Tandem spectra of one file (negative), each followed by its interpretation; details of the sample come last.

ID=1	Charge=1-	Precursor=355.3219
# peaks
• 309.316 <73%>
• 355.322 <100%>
Ion formula C22H43O3-; adduct and structure open. RT 9.7 min. Collision energy 30.
Peak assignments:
355.322 C22H43O3- (precursor)
309.316 C21H41O-

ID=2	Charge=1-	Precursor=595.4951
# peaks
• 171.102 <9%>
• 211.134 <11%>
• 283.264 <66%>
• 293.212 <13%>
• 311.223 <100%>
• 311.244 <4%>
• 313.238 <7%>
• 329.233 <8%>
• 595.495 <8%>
Ion formula C36H67O6-; adduct and structure open. RT 10.1 min. Collision energy 30.
Peak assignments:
595.495 C36H67O6- (precursor)
329.233 C18H33O5-
313.238 C18H33O4-
311.223 C18H31O4-
293.212 C18H29O3-
283.264 C18H35O2-
211.134 C12H19O3-
171.102 C9H15O3-

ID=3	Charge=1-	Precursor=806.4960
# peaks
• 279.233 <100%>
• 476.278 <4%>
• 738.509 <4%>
Lipid PE 36:4 (C41H74NO8P, [M-H+HCOONa]-); chains and positions are not fixed. This ion alone may not settle the call. RT 10.4 min. Collision energy 30.
Peak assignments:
279.233 C18H31O2-

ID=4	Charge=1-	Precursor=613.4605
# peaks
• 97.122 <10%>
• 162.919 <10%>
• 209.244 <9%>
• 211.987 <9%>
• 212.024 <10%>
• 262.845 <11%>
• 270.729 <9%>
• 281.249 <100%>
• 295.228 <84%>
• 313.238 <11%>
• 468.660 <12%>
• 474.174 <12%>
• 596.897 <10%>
Likely formula C36H66O5 ([M+Cl]-, ion C36H66ClO5-). Likely class: Fatty Acyls. This ion alone may not settle the call. RT 10.4 min. Collision energy 30.
Peak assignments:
313.238 C18H33O4-
295.228 C18H31O3-
281.249 C18H33O2-
212.024 C10H9ClO3-•

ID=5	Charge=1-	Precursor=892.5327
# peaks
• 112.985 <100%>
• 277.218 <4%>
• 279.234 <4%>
Ion formula C46H80NNaO12P-; adduct and structure open. This ion alone may not settle the call. RT 9.9 min. Collision energy 30.
Peak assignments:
277.218 C18H29O2-
112.985 C2H2NaO4-

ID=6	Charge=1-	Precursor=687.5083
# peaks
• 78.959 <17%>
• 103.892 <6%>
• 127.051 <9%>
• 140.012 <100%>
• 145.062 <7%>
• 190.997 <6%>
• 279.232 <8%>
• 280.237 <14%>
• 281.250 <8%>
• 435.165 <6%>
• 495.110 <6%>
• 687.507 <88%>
Lipid PE-Cer 35:2;O3 (C37H73N2O7P, [M-H]-); chains and positions are not fixed. RT 10.5 min. Collision energy 30.
Peak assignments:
687.507 C37H72N2O7P- (precursor)
281.250 C18H33O2-
279.232 C18H31O2-
145.062 C5H9N2O3-
140.012 C2H7NO4P-
127.051 C5H7N2O2-
78.959 O3P-

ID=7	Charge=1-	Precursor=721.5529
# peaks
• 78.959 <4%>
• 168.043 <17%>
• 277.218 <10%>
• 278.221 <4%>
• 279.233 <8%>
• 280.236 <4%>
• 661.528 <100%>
sphingomyelin; SM 32:0;O2; C37H77N2O6P; [M+HCOO]-. Sum composition; the individual chains are not resolved. RT 10.3 min. Collision energy 30.
Peak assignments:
661.528 C36H74N2O6P-
279.233 C18H31O2-
277.218 C18H29O2-
168.043 C4H11NO4P-

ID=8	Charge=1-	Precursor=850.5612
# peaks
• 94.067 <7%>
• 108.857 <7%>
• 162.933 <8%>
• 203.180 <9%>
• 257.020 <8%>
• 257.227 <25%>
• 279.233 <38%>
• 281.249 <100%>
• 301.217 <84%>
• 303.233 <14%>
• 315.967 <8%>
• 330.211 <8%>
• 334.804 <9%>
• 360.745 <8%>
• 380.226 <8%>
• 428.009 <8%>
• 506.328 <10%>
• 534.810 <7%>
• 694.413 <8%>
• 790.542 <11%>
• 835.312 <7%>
PC 18:1_20:5, C46H80NO8P, [M+HCOO]-; phosphatidylcholine by its class-specific fragments. RT 10.4 min. Collision energy 30.
Peak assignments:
790.542 C45H77NO8P-
694.413 C37H61NO9P-
506.328 C25H49NO7P-
380.226 C24H30NO3-
303.233 C20H31O2-
301.217 C20H29O2-
281.249 C18H33O2-
279.233 C18H31O2-
257.227 C19H29-
203.180 C15H23-

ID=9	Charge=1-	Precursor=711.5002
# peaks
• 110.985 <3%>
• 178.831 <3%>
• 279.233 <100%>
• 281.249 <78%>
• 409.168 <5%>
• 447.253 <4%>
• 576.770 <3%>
Likely formula C40H73O8P ([M-H]-, ion C40H72O8P-). RT 10.6 min. Collision energy 30.
Ranked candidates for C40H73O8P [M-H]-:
0.10 CCCCCC=CCC=CCCCCCCCC(=O)OCC(COP(=O)(O)OC)OC(=O)CCCCCCCC=CCCCCCCCC (in silico)
0.04 CCCCCC=CCC=CCCCCCCCCCC(=O)OC(COC(=O)CCCCCCCC=CCCCCCC)COP(=O)(O)OC
0.03 CCCCCC=CCC=CCCCCCCCC(=O)OC(COC(=O)CCCCCCCC=CCCCCCCC)COP(=O)(O)OCC
0.83 something else
Peak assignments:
447.253 C22H40O7P-
281.249 C18H33O2-
279.233 C18H31O2-

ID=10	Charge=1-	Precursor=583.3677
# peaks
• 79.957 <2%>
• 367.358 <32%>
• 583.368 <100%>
Likely formula C32H56O7S ([M-H]-, ion C32H55O7S-). RT 9.7 min. Collision energy 30.
Ranked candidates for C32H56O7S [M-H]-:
0.11 CCCCCCCCCCCCCCCCCCCCCCCC(=O)OCCc1ccc(O)c(OS(=O)(=O)O)c1 (in silico)
0.03 CCCCCCCCCCCCCCCCCCCCCCCC(=O)OCCc1ccc(OS(=O)(=O)O)c(O)c1 (in silico)
0.86 something else
Peak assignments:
583.368 C32H55O7S- (precursor)
367.358 C24H47O2-

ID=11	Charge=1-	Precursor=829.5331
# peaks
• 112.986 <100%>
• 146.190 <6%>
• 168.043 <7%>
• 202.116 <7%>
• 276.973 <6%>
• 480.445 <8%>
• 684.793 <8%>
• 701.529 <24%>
Ion formula C41H79N2NaO11P-; adduct and structure open. This ion alone may not settle the call. RT 10.3 min. Collision energy 30.
Peak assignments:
112.986 C2H2NaO4-

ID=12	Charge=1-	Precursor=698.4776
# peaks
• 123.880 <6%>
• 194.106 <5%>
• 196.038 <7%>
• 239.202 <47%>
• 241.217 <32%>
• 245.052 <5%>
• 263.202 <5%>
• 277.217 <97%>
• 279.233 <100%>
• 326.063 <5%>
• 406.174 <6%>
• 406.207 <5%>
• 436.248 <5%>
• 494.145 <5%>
Fragments are those of a phosphatidylethanolamine. Mass fits PE 33:3, C38H70NO8P, as [M-H]-. Only the total of carbons and double bonds is known. RT 10.1 min. Collision energy 30.
Peak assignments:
436.248 C20H39NO7P-
279.233 C18H31O2-
277.217 C18H29O2-
263.202 C17H27O2-
241.217 C15H29O2-
239.202 C15H27O2-
196.038 C5H11NO5P-

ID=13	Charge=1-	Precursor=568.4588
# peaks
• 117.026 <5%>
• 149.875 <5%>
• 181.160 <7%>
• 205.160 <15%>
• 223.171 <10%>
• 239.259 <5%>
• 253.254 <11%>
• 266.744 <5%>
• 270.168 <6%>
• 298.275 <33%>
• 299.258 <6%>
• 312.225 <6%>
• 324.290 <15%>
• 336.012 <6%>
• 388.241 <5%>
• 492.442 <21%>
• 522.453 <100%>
Ion formula C33H62NO6-; adduct and structure open. RT 9.9 min. Collision energy 30.
Peak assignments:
522.453 C32H60NO4-
492.442 C31H58NO3-
324.290 C20H38NO2-
299.258 C18H35O3-
298.275 C18H36NO2-
253.254 C17H33O-
223.171 C14H23O2-
205.160 C14H21O-
181.160 C12H21O-

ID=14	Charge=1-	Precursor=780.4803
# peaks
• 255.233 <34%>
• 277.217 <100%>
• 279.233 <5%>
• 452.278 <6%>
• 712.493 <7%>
Lipid PE 34:3 (C39H72NO8P, [M-H+HCOONa]-); chains and positions are not fixed. This ion alone may not settle the call. RT 10.4 min. Collision energy 30.
Peak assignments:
279.233 C18H31O2-
277.217 C18H29O2-
255.233 C16H31O2-

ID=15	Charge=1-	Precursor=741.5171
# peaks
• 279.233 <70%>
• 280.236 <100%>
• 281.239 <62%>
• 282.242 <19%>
Ion formula C38H75N2NaO8P-; adduct and structure open. This ion alone may not settle the call. RT 10.4 min. Collision energy 30.
Peak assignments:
279.233 C18H31O2-

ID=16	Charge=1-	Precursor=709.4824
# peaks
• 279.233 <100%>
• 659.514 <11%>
CCCCCC=CCC=CCCCCCCCC(=O)OCC(COP(=O)(O)OC)OC(=O)CCCCCCCC=CCC=CCCCCC or a close isomer (C40H71O8P, [M-H]-). RT 10.0 min. Collision energy 30.
Ranked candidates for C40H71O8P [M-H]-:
0.41 CCCCCC=CCC=CCCCCCCCC(=O)OCC(COP(=O)(O)OC)OC(=O)CCCCCCCC=CCC=CCCCCC
0.11 CCCCC=CCC=CCCCCCCCC(=O)OCC(COP(=O)(O)OCC)OC(=O)CCCCCCCC=CCC=CCCCCC
0.09 CCC=CCC=CCC=CCCCCCCCCCC(=O)OC(COC(=O)CCCCCCCC=CCCCCCC)COP(=O)(O)OC
0.05 CCCCC=CCC=CCCCCCCCC(=O)OCC(COP(=O)(O)OC)OC(=O)CCCCCCCC=CCC=CCCCCCC
0.34 something else
Peak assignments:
279.233 C18H31O2-

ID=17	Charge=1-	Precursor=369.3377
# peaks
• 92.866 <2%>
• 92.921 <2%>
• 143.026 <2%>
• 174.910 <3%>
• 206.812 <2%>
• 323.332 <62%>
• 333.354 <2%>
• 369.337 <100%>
Ion formula C23H45O3-; adduct and structure open. Likely class: Fatty Acyls. RT 10.2 min. Collision energy 30.
Peak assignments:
369.337 C23H45O3- (precursor)
323.332 C22H43O-

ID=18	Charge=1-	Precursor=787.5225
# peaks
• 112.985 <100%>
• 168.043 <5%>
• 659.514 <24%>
Ion formula C39H77N2NaO10P-; adduct and structure open. This ion alone may not settle the call. RT 10.0 min. Collision energy 30.
Peak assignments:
112.985 C2H2NaO4-

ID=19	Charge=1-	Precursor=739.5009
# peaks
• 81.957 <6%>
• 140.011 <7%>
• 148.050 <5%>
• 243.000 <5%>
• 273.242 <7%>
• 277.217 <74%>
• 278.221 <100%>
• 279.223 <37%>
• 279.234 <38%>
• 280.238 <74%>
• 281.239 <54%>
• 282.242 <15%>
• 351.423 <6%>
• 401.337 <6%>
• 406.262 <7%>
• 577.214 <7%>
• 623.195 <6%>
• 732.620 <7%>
Ion formula C38H73N2NaO8P-; adduct and structure open. This ion alone may not settle the call. RT 9.8 min. Collision energy 30.
Peak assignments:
279.234 C18H31O2-
277.217 C18H29O2-
273.242 C16H33O3-

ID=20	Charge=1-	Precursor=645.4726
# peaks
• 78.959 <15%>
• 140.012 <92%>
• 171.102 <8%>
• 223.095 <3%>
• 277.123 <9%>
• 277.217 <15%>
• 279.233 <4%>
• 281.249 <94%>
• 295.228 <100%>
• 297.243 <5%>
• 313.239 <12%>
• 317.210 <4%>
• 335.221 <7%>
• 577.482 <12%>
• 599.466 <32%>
Ion formula C37H66NaO7-; adduct and structure open. This ion alone may not settle the call. RT 10.3 min. Collision energy 30.
Peak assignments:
599.466 C36H64NaO5-
313.239 C18H33O4-
297.243 C18H33O3-
295.228 C18H31O3-
281.249 C18H33O2-
279.233 C18H31O2-
277.217 C18H29O2-
171.102 C9H15O3-
140.012 C6H4O4-•

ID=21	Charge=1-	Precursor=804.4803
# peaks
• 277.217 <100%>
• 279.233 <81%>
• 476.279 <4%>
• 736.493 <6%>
Lipid PE 36:5 (C41H72NO8P, [M-H+HCOONa]-); chains and positions are not fixed. This ion alone may not settle the call. RT 9.8 min. Collision energy 30.
Peak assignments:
279.233 C18H31O2-
277.217 C18H29O2-

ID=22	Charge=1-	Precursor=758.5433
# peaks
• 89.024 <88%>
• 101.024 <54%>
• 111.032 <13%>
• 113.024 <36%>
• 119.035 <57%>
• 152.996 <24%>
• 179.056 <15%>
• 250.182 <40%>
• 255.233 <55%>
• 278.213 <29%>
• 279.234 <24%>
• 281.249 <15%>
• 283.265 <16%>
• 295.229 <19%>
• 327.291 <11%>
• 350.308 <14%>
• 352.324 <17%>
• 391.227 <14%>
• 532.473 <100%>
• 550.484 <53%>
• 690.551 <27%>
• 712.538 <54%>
Ion formula C41H76NO11-; adduct and structure open. RT 10.3 min. Collision energy 30.
Peak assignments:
712.538 C40H74NO9-
550.484 C34H64NO4-
532.473 C34H62NO3-
391.227 C26H31O3-
352.324 C22H42NO2-
350.308 C22H40NO2-
327.291 C20H39O3-
295.229 C18H31O3-
283.265 C18H35O2-
281.249 C18H33O2-
279.234 C18H31O2-
278.213 C17H28NO2-
255.233 C16H31O2-
250.182 C15H24NO2-
179.056 C6H11O6-
119.035 C4H7O4-
113.024 C5H5O3-
111.032 C5H5NO2-•
101.024 C4H5O3-
89.024 C3H5O3-

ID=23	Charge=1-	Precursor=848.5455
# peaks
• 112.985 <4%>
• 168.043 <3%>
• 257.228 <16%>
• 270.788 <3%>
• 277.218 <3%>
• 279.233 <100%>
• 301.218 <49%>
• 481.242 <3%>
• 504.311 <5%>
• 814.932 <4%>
Likely formula C46H78NO8P ([M+HCOO]-, ion C47H79NO10P-). RT 9.7 min. Collision energy 30.
Peak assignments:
504.311 C25H47NO7P-
301.218 C20H29O2-
279.233 C18H31O2-
257.228 C19H29-

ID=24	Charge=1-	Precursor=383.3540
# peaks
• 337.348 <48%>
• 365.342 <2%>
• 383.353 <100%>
Ion formula C24H47O3-; adduct and structure open. Likely class: Fatty Acyls. RT 10.6 min. Collision energy 30.
Peak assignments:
383.353 C24H47O3- (precursor)
337.348 C23H45O-

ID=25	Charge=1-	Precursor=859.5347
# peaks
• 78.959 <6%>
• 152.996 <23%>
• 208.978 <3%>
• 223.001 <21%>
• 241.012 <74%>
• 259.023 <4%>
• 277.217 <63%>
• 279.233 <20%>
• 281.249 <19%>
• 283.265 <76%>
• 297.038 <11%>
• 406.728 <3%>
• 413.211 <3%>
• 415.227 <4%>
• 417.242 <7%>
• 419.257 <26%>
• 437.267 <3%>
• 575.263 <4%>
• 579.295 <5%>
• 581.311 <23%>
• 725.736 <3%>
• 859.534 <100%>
Level 3: PI 18:0_18:3 | C45H81O13P | [M-H]-. Chain lengths come from the fragments; sn-positions and double-bond positions are open. RT 10.3 min. Collision energy 30.
Peak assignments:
859.534 C45H80O13P- (precursor)
581.311 C27H50O11P-
579.295 C27H48O11P-
575.263 C27H44O11P-
297.038 C9H14O9P-
283.265 C18H35O2-
281.249 C18H33O2-
279.233 C18H31O2-
277.217 C18H29O2-
259.023 C6H12O9P-
241.012 C6H10O8P-
223.001 C6H8O7P-
152.996 C3H6O5P-
78.959 O3P-

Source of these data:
Species: Helicoverpa armigera
MS platform: Thermo Fusion Tribrid Orbitrap
Study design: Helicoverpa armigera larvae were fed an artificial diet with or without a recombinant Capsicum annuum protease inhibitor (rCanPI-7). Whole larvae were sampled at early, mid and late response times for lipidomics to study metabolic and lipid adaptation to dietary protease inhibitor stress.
Preparation in this study: Lipids extracted from whole larvae with MTBE/methanol/water (Matyash); reversed-phase UPLC, Orbitrap Fusion Tribrid, ESI positive and negative modes, MS1 120,000 resolution, data-dependent MS/MS.
Treatment: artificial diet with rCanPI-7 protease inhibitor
Time: late response (48 h)
Method: negative mode
Medium: artificial diet
Material: whole larvae
Project: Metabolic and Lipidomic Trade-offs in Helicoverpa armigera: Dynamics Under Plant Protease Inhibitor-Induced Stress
